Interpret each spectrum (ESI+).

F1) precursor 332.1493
++++ (60-100%) | 149.0590 [C9H9O2+]
++ (5-25%) | 105.0326 [C7H5O+ benzoyl]	150.0626
Best structure, with high confidence: Diethylene glycol dibenzoate, O=C(OCCOCCOC(=O)c1ccccc1)c1ccccc1 (C18H18O5, [M+NH4]+). Confidence 0.97. Observed at 4.9 min.
Structure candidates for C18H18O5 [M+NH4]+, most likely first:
Diethylene glycol dibenzoate, O=C(OCCOCCOC(=O)c1ccccc1)c1ccccc1: 97%
other: 3%

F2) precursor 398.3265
++++ (60-100%) | 398.3275 [precursor]
+++ (25-60%) | 85.0280 [C4H5O2+]
++ (5-25%) | 237.2211 [C16H29O+]	339.2540
+ (0-5%) | 82.0731	86.0299	105.0664	117.0383	121.1022	123.0476	144.1077	153.0463	199.1467 [C15H19+]	215.0236	215.0577	306.1425	340.2484 [C19H34NO4+ (loss of C4H10)]	375.7196	383.3354	387.7905	396.2515	396.2931
Composition C23H44NO4+; not identified further. Likely class: Fatty Acyls. Confidence 0.96. Observed at 5.0 min.

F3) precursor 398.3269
++++ (60-100%) | 398.3268 [precursor]
+++ (25-60%) | 85.0275 [C4H5O2+]
++ (5-25%) | 339.2523 [C20H35O4+ (loss of C3H9N)]
+ (0-5%) | 83.0854 [C6H11+]	95.0854 [C7H11+]	149.1315 [C11H17+]	157.0494 [C7H9O4+]	237.2194	396.2742
[M+H]+ of CAR 16:1, C23H43NO4 (rule-based lipid annotation). The chain is known only by its carbons and double bonds. Observed at 5.0 min.

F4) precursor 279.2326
++++ (60-100%) | 95.0848 [C7H11+]	109.1014 [C8H13+]
+++ (25-60%) | 81.0693 [C6H9+]	123.1163 [C9H15+]	165.1266 [C11H17O+]	279.2330 [precursor]
++ (5-25%) | 85.0317	93.0697 [C7H9+]	123.0842	133.1012 [C10H13+]	137.1331 [C10H17+]	143.0840	144.0801	155.1396	165.1643 [C12H21+]	170.9163	187.1426	191.0217	202.1765	212.0228	252.2338	263.2350
Composition C18H31O2+; not identified further. Confidence 0.97. Observed at 5.1 min.

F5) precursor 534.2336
++++ (60-100%) | 149.0592 [C9H9O2+]
++ (5-25%) | 105.0325 [C7H5O+]	150.0630	193.0861 [C11H13O3+]	307.1162 [C16H19O6+]	351.1433 [C18H23O7+]
C27H36NO10+; most likely C27H32O10 as [M+NH4]+. No structure assigned. Confidence 0.94. Observed at 5.1 min.
Structure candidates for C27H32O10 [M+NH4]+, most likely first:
O=C(CCCC(=O)OCCOCCOC(=O)c1ccccc1)OCCOCCOC(=O)c1ccccc1 (in silico): 20%
other: 80%

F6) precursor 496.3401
++++ (60-100%) | 104.1065 [C5H14NO+]	184.0732 [C5H15NO4P+]	496.3417 [precursor]
+++ (25-60%) | 124.9989 [C2H6O4P+]
++ (5-25%) | 86.0958 [C5H12N+]	478.3274 [C24H49NO6P+ (loss of H2O)]
+ (0-5%) | 105.1096
Fragments are those of a lysophosphatidylcholine. Mass fits LPC 16:0, C24H50NO7P, as [M+H]+. The spectrum gives chain length, not branching or attachment site. Observed at 5.2 min.

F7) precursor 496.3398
++++ (60-100%) | 104.1062 [C5H14NO+]	184.0729 [C5H15NO4P+]	496.3414 [precursor]
++ (5-25%) | 86.0957 [C5H12N+]	105.1111	124.9999 [C2H6O4P+]	185.0757	478.3307
+ (0-5%) | 479.3348
LPC 16:0, C24H50NO7P, [M+H]+; lysophosphatidylcholine by its class-specific fragments. The spectrum gives chain length, not branching or attachment site. Observed at 5.2 min.

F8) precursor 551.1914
++++ (60-100%) | 149.0592 [C9H9O2+]
++ (5-25%) | 105.0332 [C7H5O+]	150.0627	193.0866
Composition C30H31O10+; not identified further. Likely class: Benzene and substituted derivatives. Confidence 0.99. Observed at 5.4 min.

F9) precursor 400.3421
++++ (60-100%) | 85.0279 [C4H5O2+]	400.3426 [precursor]
++ (5-25%) | 86.0312	105.0335 [C7H5O+]	163.0756 [C10H11O2+]	341.2673 [C20H37O4+ (loss of C3H9N)]
+ (0-5%) | 95.0869	144.1017 [C7H14NO2+]	164.0755	239.2361 [C16H31O+]	342.2737
Lipid: CAR 16:0 (C23H45NO4, [M+H]+). Observed at 5.4 min.

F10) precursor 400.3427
++++ (60-100%) | 163.0746 [C10H11O2+]	400.3421 [precursor]
+++ (25-60%) | 85.0278 [C4H5O2+]	105.0327 [C7H5O+]
++ (5-25%) | 86.0322	341.2684 [C20H37O4+ (loss of C3H9N)]
+ (0-5%) | 129.0764	144.1026	164.0746	239.2418
CAR 16:0, C23H45NO4, [M+H]+; acylcarnitine by its class-specific fragments. Branching and the place of the chain on the backbone are not determined. Observed at 5.4 min.

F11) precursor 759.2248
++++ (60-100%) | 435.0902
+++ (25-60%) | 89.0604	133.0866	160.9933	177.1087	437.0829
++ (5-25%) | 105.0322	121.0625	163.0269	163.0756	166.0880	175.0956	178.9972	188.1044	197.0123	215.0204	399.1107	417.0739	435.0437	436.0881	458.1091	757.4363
Unassigned. Observed at 5.6 min.

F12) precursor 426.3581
++++ (60-100%) | 426.3584 [precursor]
+++ (25-60%) | 85.0278 [C4H5O2+]
++ (5-25%) | 367.2858
+ (0-5%) | 86.0312	265.2521 [C18H33O+]	424.2711
[M+H]+ of CAR 18:1, C25H47NO4; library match, given at the level the spectrum supports. Observed at 5.6 min.

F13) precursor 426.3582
++++ (60-100%) | 426.3589 [precursor]
+++ (25-60%) | 85.0278 [C4H5O2+]
++ (5-25%) | 367.2842 [C22H39O4+ (loss of C3H9N)]
+ (0-5%) | 86.0306	89.0585	144.1023 [C7H14NO2+]	424.2710	424.7749
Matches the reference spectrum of CAR 18:1: C25H47NO4, ion [M+H]+. Double-bond position and branching are not determined. Observed at 5.6 min.

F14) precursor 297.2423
++++ (60-100%) | 169.1225 [C10H17O2+]	279.2345
+++ (25-60%) | 81.0689 [C6H9+]	95.0858 [C7H11+]	127.1130	251.2399	280.2338
++ (5-25%) | 79.0534 [C6H7+]	93.0697 [C7H9+]	107.0852 [C8H11+]	109.1015 [C8H13+]	119.0942	153.1250	155.1425 [C10H19O+]	169.1575 [C11H21O+]	170.1225	173.1323	187.1489	223.1674	261.2210 [C18H29O+ (loss of 2 H2O)]	281.2149	297.2456
Composition C18H33O3+; not identified further. Confidence 1.00. Observed at 5.7 min.

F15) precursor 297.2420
++++ (60-100%) | 183.1375 [C11H19O2+]	251.2371 [C17H31O+ (loss of CH2O2)]	279.2311 [C18H31O2+ (loss of H2O)]
+++ (25-60%) | 81.0688 [C6H9+]	95.0853 [C7H11+]	121.1021	123.1171 [C9H15+]	127.1128	139.1114 [C9H15O+]	141.1278 [C9H17O+]	169.1219 [C10H17O2+]	169.1589 [C11H21O+]	184.1440	297.2395 [precursor]
++ (5-25%) | 83.0852 [C6H11+]	109.1013 [C8H13+]	124.1192	137.1309	149.1303	153.1273 [C10H17O+]	261.2239	280.2321
Composition C18H33O3+; not identified further. Confidence 1.00. Observed at 5.8 min.

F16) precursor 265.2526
++++ (60-100%) | 247.2417 [C18H31+ (loss of H2O)]	265.2533 [precursor]
+++ (25-60%) | 81.0694 [C6H9+]	97.1007 [C7H13+]	109.1008 [C8H13+]
++ (5-25%) | 83.0826	93.0700 [C7H9+]	95.0840	99.0777	107.0883	121.1009 [C9H13+]	122.1032	135.1140	149.1323 [C11H17+]	151.1502	163.1482 [C12H19+]	177.1634 [C13H21+ (loss of C5H12O)]	179.1799 [C13H23+ (loss of C5H10O)]	191.1787 [C14H23+ (loss of C4H10O)]	259.1281
+ (0-5%) | 79.0520	94.0723
Composition C18H33O+; not identified further. Confidence 1.00. Observed at 5.9 min.

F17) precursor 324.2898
++++ (60-100%) | 81.0687 [C6H9+]	324.2886 [precursor]
+++ (25-60%) | 83.0854 [C6H11+]	95.0851 [C7H11+]	109.1018 [C8H13+]	265.2474
++ (5-25%) | 93.0689 [C7H9+]	97.1020	105.0720	110.1059	128.0687	135.1169 [C10H15+]	141.1265 [C9H17O+]	151.1473 [C11H19+]	167.1432 [C11H19O+]	181.1612	195.1719	245.2246	247.2440	283.2628 [C18H35O2+ (loss of C2H3N)]	306.2761	307.2615 [C20H35O2+ (loss of NH3)]
Composition C20H38NO2+; not identified further. Confidence 1.00. Observed at 6.0 min.

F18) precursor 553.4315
++++ (60-100%) | 89.0588 [C4H9O2+]	133.0850 [C6H13O3+]
+++ (25-60%) | 85.1009 [C6H13+]	177.1131
++ (5-25%) | 87.0422	99.1173 [C7H15+]	111.1154	113.1320 [C8H17+]	117.0904 [C6H13O2+]	127.1475 [C9H19+]	134.0892	183.2124	221.1379 [C10H21O5+]	227.2365 [C15H31O+]	283.1740 [C12H27O7+]	371.2287
+ (0-5%) | 175.0931	239.1406	265.1653	315.2828	553.4312 [precursor]
C29H61O9+; most likely C29H60O9 as [M+H]+. No structure assigned. Likely class: Organooxygen compounds. Confidence 0.95. Observed at 6.0 min.
Structure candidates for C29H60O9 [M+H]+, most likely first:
CCCCCCCCCCCCCOCCOCCOCCOCCOCCOCCOCCOCCO: 36%
CC(C)CCCCCCCCCCOCCOCCOCCOCCOCCOCCOCCOCCO: 5%
other: 59%

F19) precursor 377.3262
++++ (60-100%) | 89.0591	195.1230 [C8H19O5+]
+++ (25-60%) | 85.1008 [C6H13+]	133.0849
++ (5-25%) | 99.1180	113.1329 [C8H17+]	127.1476 [C9H19+]	151.0973	177.1121	377.3270 [precursor]
+ (0-5%) | 90.0618	107.0689	134.0895
C21H45O5+; most likely C21H44O5 as [M+H]+. No structure assigned. Likely class: Organooxygen compounds. Confidence 0.98. Observed at 6.1 min.
Structure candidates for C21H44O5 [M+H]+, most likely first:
2-[2-[2-(2-tridecoxyethoxy)ethoxy]ethoxy]ethanol, CCCCCCCCCCCCCOCCOCCOCCOCCO: 43%
2-[2-[2-[2-(11-methyldodecoxy)ethoxy]ethoxy]ethoxy]ethanol, CC(C)CCCCCCCCCCOCCOCCOCCOCCO: 5%
other: 52%

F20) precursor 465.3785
++++ (60-100%) | 89.0592	133.0857
+++ (25-60%) | 85.1006 [C6H13+]	177.1123
++ (5-25%) | 99.1162 [C7H15+]	111.1172 [C8H15+]	113.1308	127.1461	195.1189	283.1767	465.3773 [precursor]
+ (0-5%) | 90.0635	97.0999 [C7H13+]	117.0897 [C6H13O2+]	144.0770	166.0921	178.1165	427.3584
C25H53O7+; most likely C25H52O7 as [M+H]+. No structure assigned. Likely class: Organooxygen compounds. Confidence 0.98. Observed at 6.1 min.
Structure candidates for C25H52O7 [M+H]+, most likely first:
CCCCCCCCCCCCCOCCOCCOCCOCCOCCOCCO: 30%
CC(C)CCCCCCCCCCOCCOCCOCCOCCOCCOCCO: 5%
other: 65%

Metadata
Source: Homo sapiens
Mass spectrometer: maXis
Preparation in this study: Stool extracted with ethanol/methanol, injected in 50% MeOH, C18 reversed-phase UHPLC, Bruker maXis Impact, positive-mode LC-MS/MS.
Run details: recent antibiotic use: <6 months; material: stool; extract: ethanol extraction
Project: CMI - UVA Fecal Metabolomics 10.11.2018
Tags: CMI, GNPS, Fecal, Metabolomics
Repository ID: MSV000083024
